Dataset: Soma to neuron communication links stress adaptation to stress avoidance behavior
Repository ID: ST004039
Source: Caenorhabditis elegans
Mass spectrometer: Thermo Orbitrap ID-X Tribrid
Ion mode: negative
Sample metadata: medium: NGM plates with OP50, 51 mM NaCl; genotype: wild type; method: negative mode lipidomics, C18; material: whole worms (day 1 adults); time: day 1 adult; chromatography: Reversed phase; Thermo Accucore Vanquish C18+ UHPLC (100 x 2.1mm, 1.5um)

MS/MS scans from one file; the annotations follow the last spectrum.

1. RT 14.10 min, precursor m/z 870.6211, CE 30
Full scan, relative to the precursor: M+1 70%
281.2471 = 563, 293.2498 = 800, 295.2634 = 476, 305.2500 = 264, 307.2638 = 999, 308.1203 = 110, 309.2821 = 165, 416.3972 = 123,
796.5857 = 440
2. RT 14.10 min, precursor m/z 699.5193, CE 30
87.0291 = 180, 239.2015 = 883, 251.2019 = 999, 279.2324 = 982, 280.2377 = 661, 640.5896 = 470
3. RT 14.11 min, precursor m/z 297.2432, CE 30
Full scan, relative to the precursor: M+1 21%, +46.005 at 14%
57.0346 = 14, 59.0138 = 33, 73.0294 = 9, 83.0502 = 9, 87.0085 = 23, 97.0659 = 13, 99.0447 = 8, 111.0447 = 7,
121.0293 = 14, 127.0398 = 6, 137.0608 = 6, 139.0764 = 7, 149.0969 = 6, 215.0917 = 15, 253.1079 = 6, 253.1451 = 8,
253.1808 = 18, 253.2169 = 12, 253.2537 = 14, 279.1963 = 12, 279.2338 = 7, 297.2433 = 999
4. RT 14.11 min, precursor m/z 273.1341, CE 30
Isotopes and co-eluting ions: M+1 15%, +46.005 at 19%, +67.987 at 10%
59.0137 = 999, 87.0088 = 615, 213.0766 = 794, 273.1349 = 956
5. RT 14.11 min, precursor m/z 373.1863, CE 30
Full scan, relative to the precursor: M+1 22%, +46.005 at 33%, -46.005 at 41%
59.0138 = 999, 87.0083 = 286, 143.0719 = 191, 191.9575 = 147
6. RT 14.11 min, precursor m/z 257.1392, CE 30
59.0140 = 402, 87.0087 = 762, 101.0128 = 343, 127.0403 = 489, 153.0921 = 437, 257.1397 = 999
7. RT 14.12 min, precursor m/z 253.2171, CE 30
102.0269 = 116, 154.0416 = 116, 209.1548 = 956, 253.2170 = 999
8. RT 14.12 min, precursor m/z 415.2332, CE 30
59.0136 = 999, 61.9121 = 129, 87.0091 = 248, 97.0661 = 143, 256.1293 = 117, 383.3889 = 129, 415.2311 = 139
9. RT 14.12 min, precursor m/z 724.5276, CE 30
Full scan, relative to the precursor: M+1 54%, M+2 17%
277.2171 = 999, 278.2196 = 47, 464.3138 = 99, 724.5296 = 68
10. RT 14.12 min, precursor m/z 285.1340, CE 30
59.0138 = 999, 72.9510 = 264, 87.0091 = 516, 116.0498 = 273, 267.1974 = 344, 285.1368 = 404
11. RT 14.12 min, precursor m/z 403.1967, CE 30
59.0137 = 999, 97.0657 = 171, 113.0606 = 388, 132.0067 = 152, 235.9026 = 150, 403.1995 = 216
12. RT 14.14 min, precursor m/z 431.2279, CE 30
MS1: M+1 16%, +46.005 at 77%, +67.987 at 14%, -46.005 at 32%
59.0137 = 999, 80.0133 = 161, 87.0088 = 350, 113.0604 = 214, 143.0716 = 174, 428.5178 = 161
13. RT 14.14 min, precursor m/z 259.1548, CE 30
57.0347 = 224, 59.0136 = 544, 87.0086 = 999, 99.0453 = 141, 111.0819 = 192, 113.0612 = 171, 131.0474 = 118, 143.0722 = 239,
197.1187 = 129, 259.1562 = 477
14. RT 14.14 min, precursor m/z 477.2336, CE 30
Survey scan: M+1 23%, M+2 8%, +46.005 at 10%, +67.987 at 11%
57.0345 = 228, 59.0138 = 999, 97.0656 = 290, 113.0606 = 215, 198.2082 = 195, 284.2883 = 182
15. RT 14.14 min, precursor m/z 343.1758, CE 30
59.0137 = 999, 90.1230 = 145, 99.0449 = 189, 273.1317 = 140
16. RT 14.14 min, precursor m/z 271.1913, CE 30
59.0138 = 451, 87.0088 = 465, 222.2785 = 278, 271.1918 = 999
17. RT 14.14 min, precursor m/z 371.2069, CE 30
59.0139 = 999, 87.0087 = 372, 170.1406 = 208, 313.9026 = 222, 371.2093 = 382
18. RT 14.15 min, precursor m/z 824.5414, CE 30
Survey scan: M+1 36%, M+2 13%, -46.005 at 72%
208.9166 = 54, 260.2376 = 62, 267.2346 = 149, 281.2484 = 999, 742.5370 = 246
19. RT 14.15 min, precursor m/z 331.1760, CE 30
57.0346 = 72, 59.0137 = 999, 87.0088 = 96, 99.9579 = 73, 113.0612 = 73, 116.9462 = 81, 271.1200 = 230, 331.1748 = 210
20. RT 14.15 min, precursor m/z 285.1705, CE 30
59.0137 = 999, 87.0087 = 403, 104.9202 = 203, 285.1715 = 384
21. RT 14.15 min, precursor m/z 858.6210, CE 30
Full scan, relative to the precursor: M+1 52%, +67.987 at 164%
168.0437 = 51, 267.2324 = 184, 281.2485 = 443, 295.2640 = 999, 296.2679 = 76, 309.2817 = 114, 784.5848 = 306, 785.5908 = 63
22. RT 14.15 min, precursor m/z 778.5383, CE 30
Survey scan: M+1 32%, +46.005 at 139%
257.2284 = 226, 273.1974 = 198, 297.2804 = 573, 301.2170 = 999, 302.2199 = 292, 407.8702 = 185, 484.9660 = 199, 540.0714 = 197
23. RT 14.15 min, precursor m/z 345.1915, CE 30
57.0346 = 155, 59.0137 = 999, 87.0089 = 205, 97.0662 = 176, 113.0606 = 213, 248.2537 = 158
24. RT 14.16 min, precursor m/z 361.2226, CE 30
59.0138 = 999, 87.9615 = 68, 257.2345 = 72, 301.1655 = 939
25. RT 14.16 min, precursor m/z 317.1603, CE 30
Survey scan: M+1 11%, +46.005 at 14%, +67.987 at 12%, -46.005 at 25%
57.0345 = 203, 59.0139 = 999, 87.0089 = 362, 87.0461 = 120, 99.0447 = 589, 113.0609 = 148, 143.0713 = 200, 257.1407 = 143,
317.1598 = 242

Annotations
1 (870.6211): Lipid: PC 38:3 (C46H86NO8P, [M+CH3COO]-). Sum composition; the individual chains are not resolved.
Annotated peaks: 295.2634 C19H35O2-; 307.2638 C20H35O2-; 796.5857 C45H83NO8P- loss of C3H6O2
2 (699.5193): Not annotated.
3 (297.2432): C18H33O3-; most likely C18H34O3 as [M-H]-. No structure assigned.
Annotated peaks: 57.0346 C3H5O-; 59.0138 C2H3O2-; 73.0294 C3H5O2-; 83.0502 C5H7O-; 87.0085 C3H3O3-; 97.0659 C6H9O-; 99.0447 C5H7O2-; 111.0447 C6H7O2-; 127.0398 C6H7O3-; 137.0608 C8H9O2-; 139.0764 C8H11O2-; 149.0969 C10H13O-; 253.1808 C15H25O3- loss of C3H8; 253.2169 C16H29O2- loss of C2H4O; 253.2537 C17H33O- loss of CO2; 279.2338 C18H31O2- loss of H2O; 297.2433 C18H33O3- (precursor)
4 (273.1341): Ion formula C13H21O6-; adduct and structure open.
Annotated peaks: 59.0137 C2H3O2-; 87.0088 C3H3O3-; 213.0766 C10H13O5- loss of C3H8O; 273.1349 C13H21O6- (precursor)
5 (373.1863): Ion formula C18H29O8-; adduct and structure open.
Annotated peaks: 59.0138 C2H3O2-; 87.0083 C3H3O3-; 143.0719 C7H11O3-
6 (257.1392): Ion formula C13H21O5-; adduct and structure open.
Annotated peaks: 59.0140 C2H3O2-; 87.0087 C3H3O3-; 127.0403 C6H7O3-; 153.0921 C9H13O2-; 257.1397 C13H21O5- (precursor)
7 (253.2171): Ion formula C16H29O2-; adduct and structure open. Possibly formed in the source.
Annotated peaks: 209.1548 C13H21O2- loss of C3H8; 253.2170 C16H29O2- (precursor)
8 (415.2332): Ion formula C21H35O8-; adduct and structure open.
Annotated peaks: 59.0136 C2H3O2-; 87.0091 C3H3O3-; 97.0661 C6H9O-; 415.2311 C21H35O8- (precursor)
9 (724.5276): Lipid PE O-36:4 (C41H76NO7P, [M-H]-); chains and positions are not fixed.
Annotated peaks: 277.2171 C18H29O2-; 464.3138 C23H47NO6P-; 724.5296 C41H75NO7P- (precursor)
10 (285.1340): Ion formula C14H21O6-; adduct and structure open.
Annotated peaks: 59.0138 C2H3O2-; 87.0091 C3H3O3-; 285.1368 C14H21O6- (precursor)
11 (403.1967): Ion formula C19H31O9-; adduct and structure open.
Annotated peaks: 59.0137 C2H3O2-; 97.0657 C6H9O-; 113.0606 C6H9O2-; 403.1995 C19H31O9- (precursor)
12 (431.2279): Ion formula C21H35O9-; adduct and structure open.
Annotated peaks: 59.0137 C2H3O2-; 87.0088 C3H3O3-; 113.0604 C6H9O2-; 143.0716 C7H11O3-
13 (259.1548): Ion formula C13H23O5-; adduct and structure open.
Annotated peaks: 57.0347 C3H5O-; 59.0136 C2H3O2-; 87.0086 C3H3O3-; 99.0453 C5H7O2-; 111.0819 C7H11O-; 113.0612 C6H9O2-; 143.0722 C7H11O3-; 197.1187 C11H17O3- loss of C2H6O2; 259.1562 C13H23O5- (precursor)
14 (477.2336): Best ion formula, uncertain: C22H37O11-.
Annotated peaks: 57.0345 C3H5O-; 59.0138 C2H3O2-; 97.0656 C6H9O-; 113.0606 C6H9O2-
15 (343.1758): Ion formula C17H27O7-; adduct and structure open.
Annotated peaks: 59.0137 C2H3O2-; 99.0449 C5H7O2-
16 (271.1913): Ion formula C15H27O4-; adduct and structure open.
Annotated peaks: 59.0138 C2H3O2-; 87.0088 C3H3O3-; 271.1918 C15H27O4- (precursor)
17 (371.2069): Ion formula C19H31O7-; adduct and structure open.
Annotated peaks: 59.0139 C2H3O2-; 87.0087 C3H3O3-; 371.2093 C19H31O7- (precursor)
18 (824.5414): No confident match or formula.
19 (331.1760): Ion formula C16H27O7-; adduct and structure open.
Annotated peaks: 57.0346 C3H5O-; 59.0137 C2H3O2-; 87.0088 C3H3O3-; 113.0612 C6H9O2-; 331.1748 C16H27O7- (precursor)
20 (285.1705): Ion formula C15H25O5-; adduct and structure open.
Annotated peaks: 59.0137 C2H3O2-; 87.0087 C3H3O3-; 285.1715 C15H25O5- (precursor)
21 (858.6210): Head-group and chain ions give phosphatidylcholine: PC 18:1_19:1, C45H86NO8P, [M+CH3COO]-.
Annotated peaks: 168.0437 C4H11NO4P-; 267.2324 C17H31O2-; 281.2485 C18H33O2-; 295.2640 C19H35O2-; 784.5848 C44H83NO8P- loss of C3H6O2
22 (778.5383): C44H77NO8P-; most likely C44H78NO8P as [M-H]-. No structure assigned. Likely class: Glycerophospholipids.
Annotated peaks: 297.2804 C19H37O2-; 301.2170 C20H29O2-
23 (345.1915): Ion formula C17H29O7-; adduct and structure open.
Annotated peaks: 57.0346 C3H5O-; 59.0137 C2H3O2-; 87.0089 C3H3O3-; 97.0662 C6H9O-; 113.0606 C6H9O2-
24 (361.2226): Ion formula C18H33O7-; adduct and structure open.
Annotated peaks: 59.0138 C2H3O2-; 301.1655 C15H25O6- loss of C3H8O
25 (317.1603): Ion formula C15H25O7-; adduct and structure open.
Annotated peaks: 57.0345 C3H5O-; 59.0139 C2H3O2-; 87.0089 C3H3O3-; 99.0447 C5H7O2-; 113.0609 C6H9O2-; 143.0713 C7H11O3-; 317.1598 C15H25O7- (precursor)
